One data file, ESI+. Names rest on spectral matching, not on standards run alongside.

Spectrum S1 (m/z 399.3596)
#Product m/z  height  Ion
58.067  3
74.060  6  C3H8NO+
88.075  13  C4H10NO+
99.082  2
109.103  5
155.102  4
198.230  15
228.231  100  C14H30NO+
235.166  5
247.088  5
289.218  5
307.224  6
318.236  6
327.102  4
335.175  8
399.361  19  C23H47N2O3+ (precursor)
Call: Ion formula C23H47N2O3+; adduct and structure open. Eluted at 6.2 min.

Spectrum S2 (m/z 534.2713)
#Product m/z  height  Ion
60.086  9
103.052  10
115.056  2
133.062  10
133.070  3
137.059  4
151.078  6
161.061  34  C10H9O2+
163.075  20  C10H11O2+
173.073  4
173.084  6
179.070  26  C10H11O3+
179.077  14
193.085  100  C11H13O3+
199.077  5  C13H11O2+
259.076  5  C18H11O2+
291.101  34  C19H15O3+
323.131  10  C13H23O9+
323.143  4
393.165  9
393.184  19
Call: Likely formula C28H36O9 ([M+NH4]+, ion C28H40NO9+). Eluted at 6.2 min.

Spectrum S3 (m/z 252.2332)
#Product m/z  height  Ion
41.042  33
55.056  49
57.074  4
65.040  35  C5H5+
67.056  42  C5H7+
69.071  55  C5H9+
73.029  63
77.040  20  C6H5+
79.054  31  C6H7+
81.069  80  C6H9+
83.084  13  C6H11+
91.055  43  C7H7+
93.074  58
95.086  100  C7H11+
97.099  17
100.079  11
101.096  11  C6H13O+
103.054  12  C8H7+
105.070  6  C8H9+
107.087  12  C8H11+
109.101  30  C8H13+
109.114  12
119.085  9  C9H11+
121.100  38  C9H13+
133.084  10
133.103  20
137.132  7  C10H17+
147.120  14
196.060  16
207.152  16
217.189  34
252.235  18  C16H30NO+ (precursor)
Call: Ion formula C16H30NO+; adduct and structure open. Eluted at 6.2 min.

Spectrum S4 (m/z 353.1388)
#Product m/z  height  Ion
67.056  2
95.048  5  C6H7O+
123.044  100  C7H7O2+
147.044  9  C9H7O2+
161.057  2
171.083  2
187.078  2
189.051  3
189.094  5
207.096  4
219.101  15  C13H15O3+
229.084  3
231.099  8
297.078  2
307.100  3
323.091  5  C19H15O5+ (loss of C2H6)
353.138  50  C21H21O5+ (precursor)
Call: Ion formula C21H21O5+; adduct and structure open. Eluted at 6.2 min.
Possible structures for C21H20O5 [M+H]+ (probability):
  COc1c2c(cc3c1C1Oc4cc(O)ccc4C1CO3)OC(C)(C)C=C2, p=0.06
  Neorauflavene, COc1c2c(cc3c1C=CC(C)(C)O3)OCC(c1ccc(O)cc1O)=C2, p=0.05
  not listed, p=0.89

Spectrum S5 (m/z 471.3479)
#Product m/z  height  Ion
107.087  14  C8H11+
109.104  15
119.097  9
133.102  26  C10H13+
135.120  11
145.101  18  C11H13+
159.117  28  C12H15+
161.129  19
163.042  24
175.144  34
177.087  10
177.096  13
179.041  9
187.150  34  C14H19+
189.163  24  C14H21+
191.035  18  C10H7O4+
201.165  46  C15H21+
205.160  45  C14H21O+
219.102  100  C13H15O3+
223.168  22  C14H23O2+
231.183  10
235.172  7
247.163  8
355.120  18
389.328  24
395.162  13
397.129  96
407.302  10
407.331  78  C29H43O+ (loss of CH2O2 + H2O)
411.182  15
425.326  40
425.361  10
435.337  23
453.186  82
453.328  21
471.342  21
Call: Ion formula C30H47O4+; adduct and structure open. Likely class: Prenol lipids. Eluted at 6.3 min.
Possible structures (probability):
  euscaphic acid, CC1CCC2(C(=O)O)CCC3(C)C(=CCC4C5(C)CC(O)C(O)C(C)(C)C5CCC43C)C2C1(C)O as [M+H-H2O]+, p=0.30
  Sculponeatic acid, CC1(C)C=C(CO)C2(C)C1CCC1(C)C2CC=C2C3C(O)C(C)(C)CCC3(C(=O)O)CCC21C as [M+H]+, p=0.04
  not listed, p=0.66

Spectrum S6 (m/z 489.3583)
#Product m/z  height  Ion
91.055  9
95.088  11
107.089  13
109.104  13
119.087  23  C9H11+
121.100  18  C9H13+
131.087  18  C10H11+
133.102  12  C10H13+
135.119  9
145.101  24  C11H13+
147.116  33  C11H15+
149.132  19  C11H17+
159.119  20
161.133  17  C12H17+
175.146  11
187.149  51  C14H19+
189.167  33
191.180  9  C14H23+
201.165  100  C15H21+
203.178  11
205.159  76  C14H21O+
207.180  21
211.146  10
213.163  10  C16H21+
219.172  11
227.182  21
233.193  9
245.192  9  C17H25O+
353.284  9
389.315  15
407.335  67  C29H43O+ (loss of CH6O4)
425.339  67  C29H45O2+ (loss of CH2O2 + H2O)
443.344  22
443.356  11  C29H47O3+ (loss of CH2O2)
453.339  90  C30H45O3+ (loss of 2 H2O)
471.345  43
Call: Tentative: euscaphic acid (C30H48O5, [M+H]+), CC1CCC2(C(=O)O)CCC3(C)C(=CCC4C5(C)CC(O)C(O)C(C)(C)C5CCC43C)C2C1(C)O, or a close isomer. Could also be arjunic acid (CC1(C)CCC2(C(=O)O)CCC3(C)C(=CCC4C5(C)CC(O)C(O)C(C)(C)C5CCC43C)C2C1O). Eluted at 6.3 min.

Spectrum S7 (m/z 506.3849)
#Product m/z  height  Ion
93.076  9
95.085  12  C7H11+
105.070  9  C8H9+
107.086  15  C8H11+
109.096  14
119.087  11  C9H11+
121.100  9
135.114  13
145.100  21
147.116  37  C11H15+
159.107  9
159.118  11  C12H15+
161.129  19
163.109  10
163.143  24
171.123  12
177.164  24  C13H21+
187.146  54
189.163  46  C14H21+
201.162  89  C15H21+
203.180  9  C15H23+
205.160  100  C14H21O+
207.182  17
217.159  13  C15H21O+
219.174  9  C15H23O+
337.244  11
353.294  22
389.321  31  C29H41+
407.333  90  C29H43O+ (loss of CH9NO4)
425.341  98  C29H45O2+ (loss of CH7NO3)
435.318  37
453.333  71  C30H45O3+ (loss of 2 H2O + NH3)
453.348  25
471.331  23
471.347  34  C30H47O4+ (loss of H2O + NH3)
506.379  40
Call: Ion formula C30H52NO5+; adduct and structure open. Eluted at 6.3 min.

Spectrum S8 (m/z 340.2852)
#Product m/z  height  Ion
45.036  3
57.034  2
57.072  2
67.054  6  C5H7+
69.071  8  C5H9+
71.053  3
77.039  5  C6H5+
79.055  4
81.036  3
81.070  9  C6H9+
83.089  4
93.070  7  C7H9+
95.050  8  C6H7O+
95.082  9
97.063  6
105.076  6
107.085  10  C8H11+
119.086  4  C9H11+
121.102  12  C9H13+
129.070  5  C10H9+
135.116  8  C10H15+
147.115  7
152.143  9  C10H18N+
153.127  2
165.128  8  C11H17O+
180.143  4
193.154  6
207.079  3
235.165  14
305.246  100  C20H33O2+ (loss of H2O + NH3)
322.277  24  C20H36NO2+ (loss of H2O)
323.258  59  C20H35O3+ (loss of NH3)
Call: Ion formula C20H38NO3+; adduct and structure open. Eluted at 6.3 min.

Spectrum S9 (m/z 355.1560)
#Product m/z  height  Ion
60.084  2
107.050  4  C7H7O+
123.043  10  C7H7O2+
137.057  10
151.033  5
165.072  5
191.102  8
213.062  6
228.045  4
241.056  3
241.094  3
243.065  5  C14H11O4+
256.057  4
256.079  5
271.062  13  C15H11O5+ (loss of C6H12)
271.099  16  C16H15O4+ (loss of C5H8O)
275.202  3
283.056  3
284.069  28
286.084  19
299.094  100  C17H15O5+ (loss of C4H8)
320.241  4
327.168  9
Call: Likely formula C21H22O5 ([M+H]+, ion C21H23O5+). Likely class: 2-arylbenzofuran flavonoids. Eluted at 6.3 min.
Possible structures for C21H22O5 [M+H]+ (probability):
  Gancaonin I, COc1cc2oc(-c3ccc(O)cc3O)cc2c(OC)c1CC=C(C)C, p=0.19
  COc1cc(O)ccc1-c1cc2c(OC)c(CC=C(C)C)c(O)cc2o1, p=0.06
  Glycybenzofuran, COc1c(CC=C(C)C)c(O)cc(O)c1-c1oc2cc(O)ccc2c1C, p=0.05
  not listed, p=0.70

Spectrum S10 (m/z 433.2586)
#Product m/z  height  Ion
91.051  5
105.061  3
105.071  13  C8H9+
107.050  7  C7H7O+
107.084  12
108.091  7
119.085  53  C9H11+
120.088  7
121.064  11  C8H9O+
133.064  100  C9H9O+
134.067  15
135.081  41  C9H11O+
136.083  15
145.065  16  C10H9O+
147.081  51  C10H11O+
153.014  16
153.021  8
163.077  12
181.087  43  C10H13O3+
211.073  7
245.074  20
254.059  15
387.160  38
387.175  19
Call: Ion formula C25H37O6+; adduct and structure open. Another ion of the same compound would help confirm this. Eluted at 6.3 min.

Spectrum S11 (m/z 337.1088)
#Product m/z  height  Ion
81.080  1
105.068  1
109.033  1
115.054  4  C9H7+
117.070  1  C9H9+
129.066  1
141.071  2  C11H9+
143.090  1
153.018  27  C7H5O4+
155.086  1
165.070  2  C13H9+
167.087  2  C13H11+
170.072  4
171.084  1
172.087  2
183.076  2
211.058  2
211.082  3
225.051  1
239.062  1
266.053  4
266.099  1
279.062  1
283.059  1  C16H11O5+ (loss of C4H6)
295.061  13  C17H11O5+ (loss of C3H6)
295.108  2
301.079  1
303.062  4
308.052  1
319.094  11
321.072  4
321.084  4
322.086  4
322.108  3
337.107  100  C20H17O5+ (precursor)
Call: Likely formula C20H16O5 ([M+H]+, ion C20H17O5+). Likely class: Isoflavonoids. Eluted at 6.5 min.
Possible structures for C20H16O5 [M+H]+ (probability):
  isoderrone, CC1(C)C=Cc2cc(-c3coc4cc(O)cc(O)c4c3=O)ccc2O1, p=0.38
  Alpinumisoflavone, CC1(C)C=Cc2c(cc3occ(-c4ccc(O)cc4)c(=O)c3c2O)O1, p=0.05
  not listed, p=0.57

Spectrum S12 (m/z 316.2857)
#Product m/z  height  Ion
41.042  14
43.058  17
55.057  31
57.072  34
67.057  56
69.072  44
71.087  51  C5H11+
79.055  30  C6H7+
81.071  100  C6H9+
83.087  51  C6H11+
85.103  21  C6H13+
91.054  26  C7H7+
93.069  29  C7H9+
95.085  89  C7H11+
97.101  50  C7H13+
109.103  56
119.085  28  C9H11+
121.100  20  C9H13+
123.120  25
133.100  29
147.116  40  C11H15+
149.131  15  C11H17+
151.112  16  C10H15O+
155.145  50  C10H19O+
156.138  12  C9H18NO+
163.146  14
190.096  12
207.176  19
245.228  40  C18H29+ (loss of H9NO3)
253.251  17  C17H33O+ (loss of CH5NO2)
263.238  75  C18H31O+ (loss of 2 H2O + NH3)
280.263  19  C18H34NO+ (loss of 2 H2O)
281.251  62  C18H33O2+ (loss of H2O + NH3)
298.277  38  C18H36NO2+ (loss of H2O)
299.250  22
316.285  14  C18H38NO3+ (precursor)
Call: Ion formula C18H38NO3+; adduct and structure open. Likely class: Fatty Acyls. Eluted at 6.5 min.

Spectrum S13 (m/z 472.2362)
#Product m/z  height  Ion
105.072  4
133.067  4
135.049  2
151.041  3
161.058  2
163.038  10  C9H7O3+
191.032  4
203.105  17  C13H15O2+
219.105  10
221.119  29  C13H17O3+
247.101  6
294.236  3
371.163  2
381.133  9
383.144  2
387.148  5
395.135  3
399.141  23  C22H23O7+ (loss of C4H11N)
437.195  11  C26H29O6+ (loss of H2O + NH3)
437.217  2
455.205  100  C26H31O7+ (loss of NH3)
Call: Likely formula C26H30O7 ([M+NH4]+, ion C26H34NO7+). Eluted at 6.5 min.

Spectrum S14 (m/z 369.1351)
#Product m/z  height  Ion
74.099  2
77.042  2
81.074  2
91.057  2
107.051  8
128.064  2
135.043  3  C8H7O2+
137.059  23  C8H9O2+
143.084  5
145.102  2
147.048  3
149.061  2  C9H9O2+
153.058  4
161.051  3
161.096  2  C11H13O+
163.076  2
171.078  9
174.065  4
177.060  10
189.063  2
189.094  3
199.075  10  C13H11O2+
201.057  3  C12H9O3+
205.085  3  C12H13O3+
214.070  2
217.085  50  C13H13O3+
227.070  5  C14H11O3+
229.093  4
233.083  4  C13H13O4+
245.083  17  C14H13O4+
311.090  2
320.110  2
321.078  2  C19H13O5+ (loss of C2H8O)
341.139  14  C20H21O5+ (loss of CO)
351.123  6  C21H19O5+ (loss of H2O)
369.133  100  C21H21O6+ (precursor)
Call: Likely formula C21H20O6 ([M+H]+, ion C21H21O6+). Eluted at 6.5 min.

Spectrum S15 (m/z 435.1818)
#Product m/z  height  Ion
91.058  4
119.048  12  C8H7O+
121.064  7  C8H9O+
135.077  2
137.055  3
149.060  25  C9H9O2+
163.079  11
173.131  3
175.110  5
203.108  5  C13H15O2+
205.121  46  C13H17O2+
217.047  28
231.064  100  C13H11O4+
319.094  4
367.140  5
379.114  3
379.130  7
435.179  90  C26H27O6+ (precursor)
Call: Ion formula C26H27O6+; adduct and structure open. Eluted at 6.6 min.

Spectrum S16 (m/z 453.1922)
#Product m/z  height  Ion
119.049  3
121.065  3
133.067  3
137.060  3
149.060  11  C9H9O2+
163.042  3
165.056  2
177.056  6  C10H9O3+
203.070  4  C12H11O3+
203.106  4  C13H15O2+
205.124  3
216.043  3
217.047  3
219.106  2
221.081  5  C12H13O4+
227.067  3
231.063  2
233.079  3
235.093  3
243.062  5
346.086  2
347.091  8
349.107  12  C21H17O5+
361.108  9
367.124  6
379.119  100  C22H19O6+ (loss of C4H10O)
397.122  3
435.182  6  C26H27O6+ (loss of H2O)
Call: Ion formula C26H29O7+; adduct and structure open. Possibly formed in the source. Eluted at 6.6 min.

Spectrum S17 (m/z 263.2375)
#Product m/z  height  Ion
41.040  5  C3H5+
41.045  5
55.057  12
65.041  4
67.055  100  C5H7+
69.074  19
71.090  9
77.039  28  C6H5+
79.056  42  C6H7+
81.071  92  C6H9+
83.086  17  C6H11+
91.056  44  C7H7+
93.070  39  C7H9+
95.087  92  C7H11+
97.066  10  C6H9O+
105.072  31
107.087  19  C8H11+
109.100  43  C8H13+
113.096  11  C7H13O+
117.069  11  C9H9+
119.085  22  C9H11+
121.099  23
123.080  9  C8H11O+
123.119  21
133.063  9
133.103  35  C10H13+
135.117  9  C10H15+
141.127  6  C9H17O+
147.043  10
147.113  10
149.134  24  C11H17+
161.138  5
181.153  16
222.122  24
245.231  37
263.234  54
Call: Ion formula C18H31O+; adduct and structure open. Likely class: Fatty Acyls. Eluted at 6.7 min.

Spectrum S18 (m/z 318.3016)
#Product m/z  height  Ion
56.052  3
58.068  2
74.061  4  C3H8NO+
88.076  19  C4H10NO+
118.087  5  C5H12NO2+
122.082  5  C4H12NO3+
270.279  60  C17H36NO+ (loss of CH4O2)
300.289  4  C18H38NO2+ (loss of H2O)
300.301  3
318.299  100  C18H40NO3+ (precursor)
Call: Ion formula C18H40NO3+; adduct and structure open. Eluted at 6.7 min.
Possible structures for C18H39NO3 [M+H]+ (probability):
  N,N-bis(2-hydroxyethyl)tetradecan-1-amine oxide, CCCCCCCCCCCCCC[N+]([O-])(CCO)CCO, p=0.27
  not listed, p=0.73

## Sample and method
Source given for the study: unidentified soil organisms
Acquired on: TripleTOF 5600
This injection: material: soil; method: positive mode, TripleTOF 5600
Title: Nitrogen deposition soil samples
